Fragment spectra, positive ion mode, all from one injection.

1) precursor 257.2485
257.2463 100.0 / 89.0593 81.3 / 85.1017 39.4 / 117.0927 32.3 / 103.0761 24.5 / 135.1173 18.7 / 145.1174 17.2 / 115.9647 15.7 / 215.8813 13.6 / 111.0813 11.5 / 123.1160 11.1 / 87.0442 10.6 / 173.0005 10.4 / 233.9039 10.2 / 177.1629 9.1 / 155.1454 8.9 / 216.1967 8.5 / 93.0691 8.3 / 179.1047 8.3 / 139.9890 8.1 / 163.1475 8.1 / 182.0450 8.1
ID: Ion formula C16H33O2+; adduct and structure open. It comes off at 7.2 min.
Chance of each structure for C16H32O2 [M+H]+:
Methyl pentadecanoate, CCCCCCCCCCCCCCC(=O)OC (6%)
Ethyl myristate, CCCCCCCCCCCCCC(=O)OCC (4%)
other (90%)
Annotated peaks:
m/z 257.2463 C16H33O2+ precursor
m/z 135.1173 C10H15+
m/z 123.1160 C9H15+
m/z 117.0927 C6H13O2+
m/z 111.0813 C7H11O+
m/z 103.0761 C5H11O2+
m/z 93.0691 C7H9+
m/z 87.0442 C4H7O2+
m/z 85.1017 C6H13+

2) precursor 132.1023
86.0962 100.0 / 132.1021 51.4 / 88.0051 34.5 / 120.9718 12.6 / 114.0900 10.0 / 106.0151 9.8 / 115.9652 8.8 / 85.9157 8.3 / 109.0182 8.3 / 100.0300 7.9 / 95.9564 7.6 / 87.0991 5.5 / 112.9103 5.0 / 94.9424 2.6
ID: Ion C6H14NO2+, likely [M+H]+ of C6H13NO2; structure open. It comes off at 7.3 min.
Annotated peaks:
m/z 132.1021 C6H14NO2+ precursor
m/z 86.0962 C5H12N+

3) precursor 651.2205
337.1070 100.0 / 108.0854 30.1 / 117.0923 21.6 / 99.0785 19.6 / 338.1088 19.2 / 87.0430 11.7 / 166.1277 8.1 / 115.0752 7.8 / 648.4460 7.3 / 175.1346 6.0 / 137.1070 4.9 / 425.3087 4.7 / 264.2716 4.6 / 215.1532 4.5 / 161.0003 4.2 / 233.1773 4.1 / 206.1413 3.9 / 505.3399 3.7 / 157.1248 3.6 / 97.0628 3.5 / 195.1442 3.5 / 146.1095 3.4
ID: Ion formula C36H36NaO10+; adduct and structure open. It comes off at 7.7 min.
Annotated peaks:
m/z 233.1773 C12H25O4+
m/z 175.1346 C9H19O3+
m/z 117.0923 C6H13O2+
m/z 115.0752 C6H11O2+

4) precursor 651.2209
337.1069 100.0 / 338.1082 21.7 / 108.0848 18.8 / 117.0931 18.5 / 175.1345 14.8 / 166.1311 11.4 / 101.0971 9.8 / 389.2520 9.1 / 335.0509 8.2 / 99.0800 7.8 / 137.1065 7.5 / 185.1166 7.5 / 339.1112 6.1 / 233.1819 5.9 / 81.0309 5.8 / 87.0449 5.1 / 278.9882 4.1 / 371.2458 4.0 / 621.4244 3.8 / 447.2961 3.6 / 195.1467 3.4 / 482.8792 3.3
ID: Ion formula C36H36NaO10+; adduct and structure open. It comes off at 7.7 min.
Annotated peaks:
m/z 175.1345 C9H19O3+
m/z 101.0971 C6H13O+
m/z 99.0800 C6H11O+
m/z 87.0449 C4H7O2+
m/z 81.0309 C3H6NaO+

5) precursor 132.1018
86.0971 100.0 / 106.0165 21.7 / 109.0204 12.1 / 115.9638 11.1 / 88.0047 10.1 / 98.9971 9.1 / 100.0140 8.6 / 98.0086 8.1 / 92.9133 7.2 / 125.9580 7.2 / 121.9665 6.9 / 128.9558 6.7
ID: Ion C6H14NO2+, likely [M+H]+ of C6H13NO2; structure open. Class: Carboxylic acids and derivatives. It comes off at 8.1 min.
Chance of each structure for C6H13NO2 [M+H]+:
Leucine, CC(C)CC(N)C(=O)O (50%)
Isoleucine, CCC(C)C(N)C(=O)O (7%)
other (43%)
Annotated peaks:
m/z 86.0971 C5H12N+

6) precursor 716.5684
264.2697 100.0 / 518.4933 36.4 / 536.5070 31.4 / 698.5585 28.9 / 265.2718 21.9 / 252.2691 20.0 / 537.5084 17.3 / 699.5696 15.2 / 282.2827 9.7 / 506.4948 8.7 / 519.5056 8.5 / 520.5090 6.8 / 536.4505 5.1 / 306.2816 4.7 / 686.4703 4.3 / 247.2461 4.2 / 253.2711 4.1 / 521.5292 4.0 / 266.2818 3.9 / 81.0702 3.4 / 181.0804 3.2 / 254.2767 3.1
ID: Ion C40H78NO9+, likely [M+H]+ of C40H77NO9; structure open. Class: Sphingolipids. It comes off at 8.6 min.
Annotated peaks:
m/z 698.5585 C40H76NO8+
m/z 537.5084 C38H65O+
m/z 536.5070 C34H66NO3+
m/z 536.4505 C29H62NO7+
m/z 520.5090 C34H66NO2+
m/z 518.4933 C34H64NO2+
m/z 506.4948 C33H64NO2+
m/z 306.2816 C20H36NO+
m/z 264.2697 C18H34N+
m/z 252.2691 C17H34N+

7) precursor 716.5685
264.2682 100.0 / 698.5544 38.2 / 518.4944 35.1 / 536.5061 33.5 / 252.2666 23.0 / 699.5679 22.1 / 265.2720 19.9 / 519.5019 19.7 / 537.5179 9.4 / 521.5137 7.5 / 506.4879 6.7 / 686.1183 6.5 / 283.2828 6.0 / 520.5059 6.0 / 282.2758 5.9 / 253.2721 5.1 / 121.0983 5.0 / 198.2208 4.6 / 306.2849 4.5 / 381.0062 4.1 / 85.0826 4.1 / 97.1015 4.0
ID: Ion C40H78NO9+, likely [M+H]+ of C40H77NO9; structure open. Class: Sphingolipids. It comes off at 8.7 min.
Annotated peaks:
m/z 698.5544 C40H76NO8+
m/z 536.5061 C34H66NO3+
m/z 521.5137 C38H65+
m/z 518.4944 C34H64NO2+
m/z 264.2682 C18H34N+
m/z 198.2208 C13H28N+

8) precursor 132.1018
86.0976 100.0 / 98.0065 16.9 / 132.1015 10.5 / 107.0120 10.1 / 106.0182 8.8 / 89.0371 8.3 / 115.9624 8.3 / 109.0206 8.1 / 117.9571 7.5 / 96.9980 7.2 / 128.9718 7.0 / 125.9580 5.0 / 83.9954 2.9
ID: Ion C6H14NO2+, likely [M+H]+ of C6H13NO2; structure open. Class: Carboxylic acids and derivatives. It comes off at 8.7 min.
Annotated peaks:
m/z 132.1015 C6H14NO2+ precursor
m/z 86.0976 C5H12N+

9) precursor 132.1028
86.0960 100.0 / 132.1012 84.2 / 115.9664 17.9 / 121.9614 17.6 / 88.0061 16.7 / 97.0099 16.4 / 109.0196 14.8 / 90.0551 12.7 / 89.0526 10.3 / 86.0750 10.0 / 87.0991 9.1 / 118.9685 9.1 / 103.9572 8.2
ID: Ion C6H14NO2+, likely [M+H]+ of C6H13NO2; structure open. Class: Carboxylic acids and derivatives. It comes off at 8.8 min.
Chance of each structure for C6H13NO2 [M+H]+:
Leucine, CC(C)CC(N)C(=O)O (14%)
Isoleucine, CCC(C)C(N)C(=O)O (6%)
other (80%)
Annotated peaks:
m/z 132.1012 C6H14NO2+ precursor
m/z 90.0551 C3H8NO2+
m/z 86.0960 C5H12N+

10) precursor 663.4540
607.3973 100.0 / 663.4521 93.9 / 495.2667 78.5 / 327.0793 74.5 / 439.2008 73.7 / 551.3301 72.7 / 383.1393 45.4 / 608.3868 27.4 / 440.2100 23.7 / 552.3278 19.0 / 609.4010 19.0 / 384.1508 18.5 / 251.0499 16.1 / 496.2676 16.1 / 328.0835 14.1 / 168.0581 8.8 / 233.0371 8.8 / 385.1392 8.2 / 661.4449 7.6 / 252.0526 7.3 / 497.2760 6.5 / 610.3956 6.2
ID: Tentative: Tris(2,4-di-tert-butylphenyl)phosphate (C42H63O4P, [M+H]+), CC(C)(C)c1ccc(OP(=O)(Oc2ccc(C(C)(C)C)cc2C(C)(C)C)Oc2ccc(C(C)(C)C)cc2C(C)(C)C)c(C(C)(C)C)c1, or a close isomer. It comes off at 9.2 min.
Annotated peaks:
m/z 663.4521 C42H64O4P+ precursor
m/z 607.3973 C38H56O4P+
m/z 551.3301 C34H48O4P+
m/z 495.2667 C30H40O4P+
m/z 440.2100 C26H33O4P+•
m/z 383.1393 C22H24O4P+

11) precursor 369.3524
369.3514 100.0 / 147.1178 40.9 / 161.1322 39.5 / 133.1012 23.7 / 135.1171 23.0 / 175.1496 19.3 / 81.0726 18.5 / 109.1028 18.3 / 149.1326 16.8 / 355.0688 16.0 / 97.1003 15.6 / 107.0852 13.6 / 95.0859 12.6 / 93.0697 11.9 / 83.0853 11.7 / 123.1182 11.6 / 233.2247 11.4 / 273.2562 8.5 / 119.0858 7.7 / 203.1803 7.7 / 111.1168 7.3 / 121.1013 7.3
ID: Ion formula C27H45+; adduct and structure open. It comes off at 9.5 min.
Annotated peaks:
m/z 369.3514 C27H45+ precursor
m/z 203.1803 C15H23+
m/z 175.1496 C13H19+
m/z 161.1322 C12H17+
m/z 149.1326 C11H17+
m/z 147.1178 C11H15+
m/z 135.1171 C10H15+
m/z 133.1012 C10H13+
m/z 123.1182 C9H15+
m/z 121.1013 C9H13+
m/z 119.0858 C9H11+
m/z 111.1168 C8H15+
m/z 109.1028 C8H13+
m/z 107.0852 C8H11+
m/z 97.1003 C7H13+
m/z 95.0859 C7H11+
m/z 93.0697 C7H9+
m/z 83.0853 C6H11+

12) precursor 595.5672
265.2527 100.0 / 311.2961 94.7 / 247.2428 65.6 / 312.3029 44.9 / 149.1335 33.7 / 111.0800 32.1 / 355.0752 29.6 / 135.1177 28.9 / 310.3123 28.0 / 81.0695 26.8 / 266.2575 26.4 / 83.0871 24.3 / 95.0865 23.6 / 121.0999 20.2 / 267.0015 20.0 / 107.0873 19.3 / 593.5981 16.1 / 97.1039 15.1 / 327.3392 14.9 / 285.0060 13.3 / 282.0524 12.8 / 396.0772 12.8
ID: Ion formula C38H75O4+; adduct and structure open. It comes off at 9.6 min.
Annotated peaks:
m/z 311.2961 C20H39O2+
m/z 265.2527 C18H33O+
m/z 247.2428 C18H31+
m/z 149.1335 C11H17+
m/z 135.1177 C10H15+
m/z 111.0800 C7H11O+
m/z 95.0865 C7H11+
m/z 81.0695 C6H9+

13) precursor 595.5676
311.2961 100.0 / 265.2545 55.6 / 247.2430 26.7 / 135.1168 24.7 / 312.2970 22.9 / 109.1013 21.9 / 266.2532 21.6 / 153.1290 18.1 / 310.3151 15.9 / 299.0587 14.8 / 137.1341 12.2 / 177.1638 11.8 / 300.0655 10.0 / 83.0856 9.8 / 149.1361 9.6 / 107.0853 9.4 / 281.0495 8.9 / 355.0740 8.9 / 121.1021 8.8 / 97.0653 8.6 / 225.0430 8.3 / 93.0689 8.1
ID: Ion formula C38H75O4+; adduct and structure open. Class: Fatty Acyls. It comes off at 9.7 min.
Annotated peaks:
m/z 311.2961 C20H39O2+
m/z 265.2545 C18H33O+
m/z 247.2430 C18H31+
m/z 177.1638 C13H21+
m/z 153.1290 C10H17O+
m/z 137.1341 C10H17+
m/z 135.1168 C10H15+
m/z 121.1021 C9H13+
m/z 109.1013 C8H13+
m/z 107.0853 C8H11+
m/z 97.0653 C6H9O+
m/z 83.0856 C6H11+

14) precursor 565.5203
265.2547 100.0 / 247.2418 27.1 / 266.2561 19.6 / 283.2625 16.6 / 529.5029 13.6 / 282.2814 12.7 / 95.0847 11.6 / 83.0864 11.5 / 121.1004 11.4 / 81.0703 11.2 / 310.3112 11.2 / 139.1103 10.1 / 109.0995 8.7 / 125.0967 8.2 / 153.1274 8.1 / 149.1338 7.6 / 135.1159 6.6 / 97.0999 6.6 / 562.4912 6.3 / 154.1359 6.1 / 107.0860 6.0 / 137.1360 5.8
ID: Ion formula C36H69O4+; adduct and structure open. It comes off at 9.8 min.
Annotated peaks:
m/z 529.5029 C36H65O2+
m/z 283.2625 C18H35O2+
m/z 265.2547 C18H33O+
m/z 247.2418 C18H31+
m/z 153.1274 C10H17O+
m/z 149.1338 C11H17+
m/z 125.0967 C8H13O+
m/z 121.1004 C9H13+
m/z 107.0860 C8H11+
m/z 95.0847 C7H11+
m/z 83.0864 C6H11+
m/z 81.0703 C6H9+

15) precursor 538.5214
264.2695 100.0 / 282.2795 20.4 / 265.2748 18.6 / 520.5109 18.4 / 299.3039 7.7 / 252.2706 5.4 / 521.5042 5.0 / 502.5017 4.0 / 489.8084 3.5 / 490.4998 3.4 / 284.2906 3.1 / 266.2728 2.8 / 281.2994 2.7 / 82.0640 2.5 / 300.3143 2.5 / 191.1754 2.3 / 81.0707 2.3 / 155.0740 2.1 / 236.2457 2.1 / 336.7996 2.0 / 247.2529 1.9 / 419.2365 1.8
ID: ceramide; Cer 18:1;O2/16:0; C34H67NO3; [M+H]+. It comes off at 9.9 min.
Annotated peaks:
m/z 520.5109 C34H66NO2+
m/z 502.5017 C34H64NO+
m/z 282.2795 C18H36NO+
m/z 264.2695 C18H34N+
m/z 252.2706 C17H34N+

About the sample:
Sample origin: Homo sapiens
Instrument: maXis
Preparation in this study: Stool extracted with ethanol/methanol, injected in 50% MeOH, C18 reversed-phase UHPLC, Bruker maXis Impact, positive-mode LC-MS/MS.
Material: stool
Recent antibiotic use: <1 week
Extract: ethanol extraction
Title: CMI - UVA Fecal Metabolomics 10.11.2018
